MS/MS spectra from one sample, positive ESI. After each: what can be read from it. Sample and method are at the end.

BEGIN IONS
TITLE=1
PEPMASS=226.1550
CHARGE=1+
67.0547 3
70.0654 9 C4H8N+
84.0809 14 C5H10N+
85.0649 14 C5H9O+
96.0444 26 C5H6NO+
109.0762 4
125.0709 15 C6H9N2O+
129.1023 3
140.0341 3
153.0662 2
166.1226 5 C10H16NO+ (loss of CH4N2O)
180.1011 12 C10H14NO2+ (loss of CH6N2)
181.1335 6 C10H17N2O+ (loss of CH3NO)
208.0592 2
209.1286 100 C11H17N2O2+ (loss of NH3)
226.1555 38 C11H20N3O2+ (precursor)
END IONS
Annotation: Ion C11H20N3O2+, likely [M+H]+ of C11H19N3O2; structure open. Likely class: Carboxylic acids and derivatives. Retention 23 s.
Candidates for C11H19N3O2 [M+H]+, with the chance of each: NCCCCC1NC(=O)C2CCCN2C1=O: 0.40; not listed: 0.60

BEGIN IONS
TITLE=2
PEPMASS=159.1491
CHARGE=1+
57.0339 4 C3H5O+
69.0702 3 C5H9+ (loss of C3H10N2O)
70.0654 17
72.0810 2
74.0603 3 C3H8NO+ (loss of C5H11N)
86.0601 15 C4H8NO+ (loss of C4H11N)
86.0965 100 C5H12N+ (loss of C3H7NO)
99.0553 3
103.1229 5 C5H15N2+ (loss of C3H4O)
113.0709 15
114.0549 4
142.1227 56 C8H16NO+ (loss of NH3)
159.1492 53 C8H19N2O+ (precursor)
END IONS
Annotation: [M+H]+ of C3:0 Cadaverine (C8H18N2O); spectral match. CCC(=O)NCCCCCN. Retention 23 s.

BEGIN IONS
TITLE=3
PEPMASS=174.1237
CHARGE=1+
57.0452 17 C2H5N2+
60.0561 1
69.0339 1
69.0702 1
70.0655 2 C4H8N+
71.0607 18 C3H7N2+
82.0652 1 C5H8N+ (loss of C2H8N2O2)
84.0445 2 C4H6NO+ (loss of C3H10N2O)
84.0808 1 C5H10N+ (loss of C2H6N2O2)
85.0649 1 C5H9O+ (loss of C2H7N3O)
86.0060 1
86.0601 3 C4H8NO+ (loss of C3H8N2O)
87.0441 25 C4H7O2+ (loss of C3H9N3)
88.0871 3 C3H10N3+ (loss of C4H6O2)
93.0574 1
96.0681 1
97.0759 1
104.0706 15 C4H10NO2+ (loss of C3H6N2)
110.0602 1
110.0964 1
114.0549 1 C5H8NO2+ (loss of C2H8N2)
114.0913 2 C6H12NO+ (loss of CH4N2O)
115.0752 1 C6H11O2+ (loss of CH5N3)
115.0866 1
125.0709 3 C6H9N2O+ (loss of CH7NO)
128.0165 2
128.0705 5 C6H10NO2+ (loss of CH6N2)
128.1069 5
132.0114 1
143.0815 7 C6H11N2O2+ (loss of CH5N)
146.0598 1
156.0654 6
156.1018 2
156.1136 1
157.1086 1
174.1239 100 C7H16N3O2+ (precursor)
END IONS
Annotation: Ion C7H16N3O2+, likely [M+H]+ of C7H15N3O2; structure open. Likely class: Carboxylic acids and derivatives. Retention 24 s.
Candidates for C7H15N3O2 [M+H]+, with the chance of each: CN=C(NC)NCCCC(=O)O (in silico): 0.22; not listed: 0.78

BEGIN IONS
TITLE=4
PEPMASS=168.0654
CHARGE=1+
84.0809 1
95.0604 8
96.0443 2
107.0491 4
108.0444 1 C6H6NO+ (loss of C2H4O2)
109.0759 1
112.0869 2
122.0600 2 C7H8NO+ (loss of CH2O2)
124.0387 1
126.0550 1
135.0311 3
136.0392 2 C7H6NO2+ (loss of CH4O)
138.0550 2
140.0926 1
144.9975 1
150.0550 38 C8H8NO2+ (loss of H2O)
150.1022 2
153.0420 22 C7H7NO3+•
154.0498 4 C7H8NO3+ (loss of CH2)
157.9756 1
168.0655 100 C8H10NO3+ (precursor)
END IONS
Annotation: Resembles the [M+H]+ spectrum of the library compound (CCCNc1cc(C(=O)O)ccc1O, m/z 196.0968); the precursor differs by -C2H4. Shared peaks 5, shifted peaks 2. Likely C8H9NO3, observed as [M+H]+. Treat the relationship as a lead only. Retention 24 s.

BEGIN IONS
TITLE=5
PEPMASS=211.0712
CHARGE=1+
72.0810 2
84.0810 4
105.0032 3
124.0473 2
136.0392 8 C7H6NO2+ (loss of C2H5NO2)
154.0499 100 C7H8NO3+ (loss of C2H3NO)
165.1133 6
166.0584 4
167.0815 2
193.0595 2
193.0967 3
201.0609 6
211.0706 12 C9H11N2O4+ (precursor)
END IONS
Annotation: Ion C9H11N2O4+, likely [M+H]+ of C9H10N2O4; structure open. Retention 24 s.

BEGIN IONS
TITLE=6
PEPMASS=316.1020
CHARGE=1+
60.0449 6 C2H6NO+
61.0288 5 C2H5O2+
70.0655 25 C4H8N+
72.0811 7 C4H10N+
84.0446 6 C4H6NO+
84.0809 21 C5H10N+
85.0284 8 C4H5O2+
86.0966 8 C5H12N+
99.0442 6 C5H7O2+
116.0706 15 C5H10NO2+
121.0282 8 C7H5O2+
129.1020 6
136.0393 11 C7H6NO2+
142.0862 21 C7H12NO2+
150.0556 5 C8H8NO2+
151.0388 10 C8H7O3+
154.0498 22 C7H8NO3+
160.0392 11 C9H6NO2+
166.0499 46 C8H8NO3+
170.0810 13 C8H12NO3+
178.0497 27 C9H8NO3+
179.0343 13 C9H7O4+
188.0344 6 C10H6NO3+
190.0494 13 C10H8NO3+
196.0605 16 C9H10NO4+
202.0510 8
208.0602 18 C10H10NO4+
214.0502 10 C12H8NO3+
220.0600 9 C11H10NO4+ (loss of C2H8O4)
232.0606 32 C12H10NO4+ (loss of CH8O4)
244.0613 5 C13H10NO4+ (loss of H8O4)
262.0707 16 C13H12NO5+ (loss of 3 H2O)
270.1454 6
280.0814 33 C13H14NO6+ (loss of 2 H2O)
298.0924 100 C13H16NO7+ (loss of H2O)
316.1019 27 C13H18NO8+ (precursor)
END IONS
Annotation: Ion C13H18NO8+, likely [M+H]+ of C13H17NO8; structure open. Retention 24 s.

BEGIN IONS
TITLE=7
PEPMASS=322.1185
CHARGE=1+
84.0809 5
130.0864 3
248.1183 3
276.1133 11 C17H14N3O+ (loss of CH2O2)
304.1081 100 C18H14N3O2+ (loss of H2O)
322.1179 35 C18H16N3O3+ (precursor)
END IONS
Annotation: Ion C18H16N3O3+, likely [M+H]+ of C18H15N3O3; structure open. Retention 24 s.
Candidates for C18H15N3O3 [M+H]+, with the chance of each: Brevianamide M, O=C1NC(O)c2nc3ccccc3c(=O)n2C1Cc1ccccc1: 0.50; O=C1C2=C(C3=NCCc4c[nH]c1c43)C1(C=CC(=O)C3OC31)CCN2 (in silico): 0.05; not listed: 0.45

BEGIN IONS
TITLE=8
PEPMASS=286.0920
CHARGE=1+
61.0289 5 C2H5O2+
70.0655 7 C4H8N+
72.0810 4
84.0809 6 C5H10N+
116.0703 6 C5H10NO2+
134.0600 7 C8H8NO+
136.0393 3
143.0815 3
146.0598 5 C9H8NO+
152.0343 4
153.0418 2
160.0394 25 C9H6NO2+
162.0549 5 C9H8NO2+
164.0342 4 C8H6NO3+
166.0500 10 C8H8NO3+
171.0763 3
172.0396 2
174.0552 3
176.0700 3
178.0499 38 C9H8NO3+
180.0650 3
186.0548 6 C11H8NO2+
188.0342 13 C10H6NO3+ (loss of C2H10O4)
190.0499 24 C10H8NO3+ (loss of C2H8O4)
196.0608 3
199.1075 3
202.0499 5 C11H8NO3+ (loss of CH8O4)
204.0656 7 C11H10NO3+ (loss of CH6O4)
206.0450 5 C10H8NO4+ (loss of C2H8O3)
208.0604 48 C10H10NO4+ (loss of C2H6O3)
214.0498 5 C12H8NO3+ (loss of H8O4)
222.0762 10 C11H12NO4+ (loss of CH2O2 + H2O)
232.0605 22 C12H10NO4+ (loss of 3 H2O)
240.1337 3
250.0711 22 C12H12NO5+ (loss of 2 H2O)
268.0816 100 C12H14NO6+ (loss of H2O)
END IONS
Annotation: Ion C12H16NO7+, likely [M+H]+ of C12H15NO7; structure open. Retention 24 s.

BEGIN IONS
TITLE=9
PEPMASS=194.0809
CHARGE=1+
58.0656 3
84.0809 3
94.0652 3
121.0649 3
135.0441 8 C8H7O2+ (loss of C2H5NO)
148.0757 100 C9H10NO+ (loss of CH2O2)
150.0914 4 C9H12NO+ (loss of CO2)
165.0646 11
170.9140 4
188.9246 17
194.0809 30 C10H12NO3+ (precursor)
END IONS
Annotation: Ion formula C10H12NO3+; adduct and structure open. Retention 25 s.

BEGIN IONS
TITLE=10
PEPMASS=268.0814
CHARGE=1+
61.0289 8 C2H5O2+
69.0339 2
84.0810 3
118.0652 3
121.0648 13 C8H9O+
132.0444 2
134.0600 7 C8H8NO+
136.0396 4 C7H6NO2+
136.0617 39
146.0600 10 C9H8NO+
152.0345 4 C7H6NO3+
160.0394 31 C9H6NO2+
162.0550 9 C9H8NO2+
164.0343 8 C8H6NO3+
166.0499 11 C8H8NO3+
172.0393 3 C10H6NO2+ (loss of C2H8O4)
174.0550 3
176.0705 3 C10H10NO2+ (loss of C2H4O4)
178.0499 35 C9H8NO3+ (loss of C3H6O3)
180.0655 7 C9H10NO3+ (loss of C3H4O3)
186.0547 6 C11H8NO2+ (loss of CH6O4)
188.0342 22 C10H6NO3+ (loss of C2H8O3)
188.0701 2
190.0498 37 C10H8NO3+ (loss of C2H6O3)
197.0559 9
201.0418 2
202.0498 6 C11H8NO3+ (loss of CH6O3)
204.0656 10 C11H10NO3+ (loss of CH2O2 + H2O)
206.0449 7 C10H8NO4+ (loss of C2H6O2)
208.0604 74 C10H10NO4+ (loss of C2H4O2)
214.0501 7 C12H8NO3+ (loss of 3 H2O)
220.0602 2
222.0761 14 C11H12NO4+ (loss of CH2O2)
232.0605 18 C12H10NO4+ (loss of 2 H2O)
250.0707 27 C12H12NO5+ (loss of H2O)
268.0813 100 C12H14NO6+ (precursor)
END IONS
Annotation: Ion formula C12H14NO6+; adduct and structure open. Co-elutes with scan 8, which gives this ion as a fragment: possibly formed in the source. Retention 25 s.

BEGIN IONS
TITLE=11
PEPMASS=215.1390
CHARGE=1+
55.0548 3 C4H7+
56.9653 5
70.0654 24 C4H8N+
72.0810 55 C4H10N+
84.0809 12 C5H10N+
86.0965 8 C5H12N+
112.1119 4
116.0706 100 C5H10NO2+ (loss of C5H9NO)
126.0915 7
127.0066 2
127.0865 2 C6H11N2O+ (loss of C4H8O2)
145.0172 4
169.1332 3
179.0808 3
187.1073 3
187.1438 3
197.0917 5
215.1389 26 C10H19N2O3+ (precursor)
END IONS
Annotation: Formula C10H18N2O3, ion [M+H]+. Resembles Valylproline (CC(C)C(N)C(=O)N1CCCC1C(=O)O) but not peak for peak; possibly an isomer. Retention 25 s.

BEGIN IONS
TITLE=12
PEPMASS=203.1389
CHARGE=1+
60.0449 3
70.0655 16 C4H8N+
72.0448 2
72.0811 4 C4H10N+
84.0448 3
84.0810 21 C5H10N+
86.0965 100 C5H12N+
88.0870 3
100.0757 65 C5H10NO+
114.0663 28
114.0912 7 C6H12NO+ (loss of C3H7NO2)
115.0871 6 C5H11N2O+ (loss of C4H8O2)
116.0706 20 C5H10NO2+ (loss of C4H9NO)
120.0805 3
125.1076 4 C7H13N2+ (loss of C2H6O3)
126.0915 6 C7H12NO+ (loss of C2H7NO2)
128.0710 3
128.1069 4
129.1020 6 C6H13N2O+ (loss of C3H6O2)
130.0867 9 C6H12NO2+ (loss of C3H7NO)
133.0971 3
140.1070 5 C8H14NO+ (loss of CH5NO2)
143.1182 3
144.0649 3
156.9745 11
157.0765 11
167.1263 3
172.1084 6
174.9856 11
179.9908 45
184.9697 5
185.0920 2
185.1287 4 C9H17N2O2+ (loss of H2O)
186.1129 5 C9H16NO3+ (loss of NH3)
198.0013 20
203.1394 20 C9H19N2O3+ (precursor)
END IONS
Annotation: Ion formula C9H19N2O3+; adduct and structure open. Likely class: Carboxylic acids and derivatives. Retention 26 s.

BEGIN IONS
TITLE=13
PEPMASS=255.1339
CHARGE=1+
56.0500 8 C3H6N+
58.0656 2
70.0653 3
74.0603 100 C3H8NO+
84.0809 11 C5H10N+
110.0713 4
116.0708 2
126.0548 4 C6H8NO2+
130.0860 4
156.0770 3
210.1116 4
237.0865 4
255.1353 17 C12H19N2O4+ (precursor)
END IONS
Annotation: Ion C12H19N2O4+, likely [M+H]+ of C12H18N2O4; structure open. Retention 26 s.
Candidates for C12H18N2O4 [M+H]+, with the chance of each: CC(O)C(N)C(=O)NCCc1ccc(O)c(O)c1 (in silico): 0.14; Pyridosine, Cc1cc(=O)c(O)cn1CCCCC(N)C(=O)O: 0.05; not listed: 0.81

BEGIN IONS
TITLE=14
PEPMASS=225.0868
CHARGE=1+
70.0655 2
72.0447 10 C3H6NO+
84.0808 5 C5H10N+
136.0394 13 C7H6NO2+ (loss of C3H7NO2)
153.0408 4
154.0499 100 C7H8NO3+ (loss of C3H5NO)
178.0499 17 C9H8NO3+ (loss of CH5NO)
179.1175 3
196.0602 4
207.0761 7 C10H11N2O3+ (loss of H2O)
208.0607 6 C10H10NO4+ (loss of NH3)
225.0866 34 C10H13N2O4+ (precursor)
END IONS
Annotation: Ion formula C10H13N2O4+; adduct and structure open. Retention 28 s.

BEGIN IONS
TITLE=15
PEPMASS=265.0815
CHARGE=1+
70.0655 2
84.0445 100 C4H6NO+
84.0809 7
86.0965 3
122.0714 5
136.0392 8 C7H6NO2+
149.0322 3
154.0499 14 C7H8NO3+
221.0752 2
247.0712 37 C12H11N2O4+ (loss of H2O)
265.0819 15 C12H13N2O5+ (precursor)
END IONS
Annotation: Ion formula C12H13N2O5+; adduct and structure open. Retention 28 s.
Candidates for C12H12N2O5 [M+H]+, with the chance of each: O=C1CCC(C(=O)Nc2ccc(O)c(C(=O)O)c2)N1: 0.11; O=C1CCC(C(=O)Nc2cc(C(=O)O)ccc2O)N1: 0.04; not listed: 0.85

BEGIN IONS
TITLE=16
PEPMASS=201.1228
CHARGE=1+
56.0500 4 C3H6N+
60.0448 19 C2H6NO+
69.0702 7 C5H9+
70.0655 11 C4H8N+
72.0810 18 C4H10N+
74.0603 5 C3H8NO+
84.0446 15 C4H6NO+
84.0809 20 C5H10N+
86.0965 100 C5H12N+
87.0554 20 C3H7N2O+
88.0392 7 C3H6NO2+
90.0551 6 C3H8NO2+
96.0808 3
102.0548 13 C4H8NO2+ (loss of C5H9NO)
105.0035 4
128.1068 17 C7H14NO+ (loss of C2H3NO2)
129.1023 6 C6H13N2O+ (loss of C3H4O2)
130.0863 5 C6H12NO2+ (loss of C3H5NO)
138.0913 5 C8H12NO+ (loss of CH5NO2)
141.1020 11 C7H13N2O+ (loss of C2H4O2)
142.0866 3
155.0818 8 C7H11N2O2+ (loss of C2H6O)
155.1172 6 C8H15N2O+ (loss of CH2O2)
155.9756 4
156.1026 12 C8H14NO2+ (loss of CH3NO)
173.0294 15
173.0925 5 C7H13N2O3+ (loss of C2H4)
173.1285 65 C8H17N2O2+ (loss of CO)
175.1187 3
177.9571 5
183.0737 3
183.1126 5 C9H15N2O2+ (loss of H2O)
184.0958 5
185.0942 3
191.0404 13
201.1251 17 C9H17N2O3+ (precursor)
END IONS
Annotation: Ion formula C9H17N2O3+; adduct and structure open. Likely class: Carboxylic acids and derivatives. Retention 29 s.

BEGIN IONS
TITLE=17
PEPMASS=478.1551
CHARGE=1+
57.0340 4
61.0288 8 C2H5O2+
69.0339 11 C4H5O+
73.0287 5 C3H5O2+
81.0338 6 C5H5O+
84.0807 4
85.0285 75 C4H5O2+
87.0439 3
91.0389 5 C3H7O3+
97.0282 16 C5H5O2+
99.0442 8 C5H7O2+
103.0388 14 C4H7O3+
109.0286 7 C6H5O2+
110.0707 3
127.0389 21 C6H7O3+
129.1025 4
136.0392 11 C7H6NO2+
145.0495 13 C6H9O4+
154.0499 93 C7H8NO3+
160.0392 16 C9H6NO2+
164.0343 5 C8H6NO3+
166.0500 29 C8H8NO3+
174.0554 3
178.0499 53 C9H8NO3+
190.0497 7 C10H8NO3+
196.0605 83 C9H10NO4+
202.0495 9 C11H8NO3+
208.0605 19 C10H10NO4+
220.0613 20 C11H10NO4+
232.0617 7
244.0608 10 C13H10NO4+
262.0717 23 C13H12NO5+
280.0817 34 C13H14NO6+
298.0921 100 C13H16NO7+
316.1025 40 C13H18NO8+
460.1409 4
END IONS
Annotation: Ion formula C19H28NO13+; adduct and structure open. Likely class: Benzene and substituted derivatives. Retention 31 s.

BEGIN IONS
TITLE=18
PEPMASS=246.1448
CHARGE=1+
56.0500 4 C3H6N+
69.0702 7 C5H9+
70.0655 8 C4H8N+
72.0811 12 C4H10N+
84.0447 7 C4H6NO+
84.0809 29 C5H10N+
85.0285 4
86.0966 22 C5H12N+
87.0265 10
87.0553 18 C3H7N2O+
110.0236 6 C5H4NO2+
114.0663 100 C4H8N3O+
115.0215 7
124.0397 5 C6H6NO2+
129.1023 15 C6H13N2O+
130.0864 9 C6H12NO2+
132.0765 13 C4H10N3O2+
132.1020 6 C6H14NO2+
133.0317 6
140.0824 4
141.1019 18 C7H13N2O+
143.1180 4 C7H15N2O+
147.1132 13 C6H15N2O2+ (loss of C4H5NO2)
152.0820 5 C7H10N3O+ (loss of C3H10O3)
166.0867 24 C9H12NO2+ (loss of CH8N2O2)
180.0772 6 C8H10N3O2+ (loss of C2H10O2)
182.1178 5
183.1128 6 C9H15N2O2+ (loss of CH5NO2)
186.0877 11 C7H12N3O3+ (loss of C3H8O)
187.1063 16
200.0378 5
200.1268 8
212.0917 26
228.0321 7
229.1176 12 C10H17N2O4+ (loss of NH3)
229.1539 5
END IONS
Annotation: Ion C10H20N3O4+, likely [M+H]+ of C10H19N3O4; structure open. Likely class: Carboxylic acids and derivatives. Retention 31 s.
Candidates for C10H19N3O4 [M+H]+, with the chance of each: Asn-Leu, CC(C)CC(NC(=O)C(N)CC(N)=O)C(=O)O: 0.15; Asparaginyl-Isoleucine, CCC(C)C(NC(=O)C(N)CC(N)=O)C(=O)O: 0.11; 2-[(2,4-diamino-4-oxobutanoyl)amino]hexanoic acid, CCCCC(NC(=O)C(N)CC(N)=O)C(=O)O: 0.05; not listed: 0.69

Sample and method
Species: Homo sapiens
Instrument: Q Exactive
Treatment: Rox diet
Time: 14 days after diet start
Clinical group: rheumatoid arthritis
Material: feces
Study: Pilot Data - Human Rheumatoid arthritis
